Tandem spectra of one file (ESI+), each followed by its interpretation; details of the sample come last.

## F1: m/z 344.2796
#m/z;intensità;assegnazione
76.040;39;C2H6NO2+
81.069;4;C6H9+
83.047;6;
83.087;10;
97.067;4;
97.107;4;
105.046;5;
109.101;9;C8H13+
110.978;4;
119.083;6;
121.102;7;C9H13+
125.099;3;
133.036;4;
147.115;4;
149.133;7;C11H17+
177.167;4;
205.117;3;
214.175;3;
216.074;3;
231.148;3;
233.234;7;
237.146;3;
251.241;4;
301.149;4;
323.760;3;
326.269;100;C19H36NO3+
327.271;12;
344.281;70;C19H38NO4+ (precursor)
Composition C19H38NO4+; not identified further. (p = 1.00). Retention 7.9 min.

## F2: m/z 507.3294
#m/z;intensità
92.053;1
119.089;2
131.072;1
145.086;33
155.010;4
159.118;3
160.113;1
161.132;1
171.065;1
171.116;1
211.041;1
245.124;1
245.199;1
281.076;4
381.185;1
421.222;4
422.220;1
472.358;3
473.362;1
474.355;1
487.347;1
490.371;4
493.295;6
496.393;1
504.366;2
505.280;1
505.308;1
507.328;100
No confident match or formula. Retention 8.1 min.

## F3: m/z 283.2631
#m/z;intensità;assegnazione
81.070;11;C6H9+
83.087;25;C6H11+
85.103;25;
95.087;18;C7H11+
97.101;28;C7H13+
107.085;12;C8H11+
109.101;13;C8H13+
115.074;13;
121.101;27;C9H13+
125.097;15;C8H13O+
129.091;12;C7H13O2+
135.115;30;
139.112;16;C9H15O+
143.108;13;C8H15O2+
149.135;27;
153.127;17;C10H17O+
157.121;14;
163.146;13;
167.144;12;C11H19O+
181.157;15;
185.152;20;
199.169;14;C12H23O2+
247.241;60;C18H31+
248.247;14;
265.253;100;C18H33O+
266.253;14;
281.247;39;
283.263;42;C18H35O2+ (precursor)
Ion C18H35O2+, likely [M+H]+ of C18H34O2; structure open. (p = 0.99). Retention 8.1 min.

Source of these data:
Organism or sample type: Mus musculus
Mass spectrometer: maXis
Treatment: poly I:C, Streptococcus
Material: cecum
Project: CalTech murine model autism study 2nd set
Tags: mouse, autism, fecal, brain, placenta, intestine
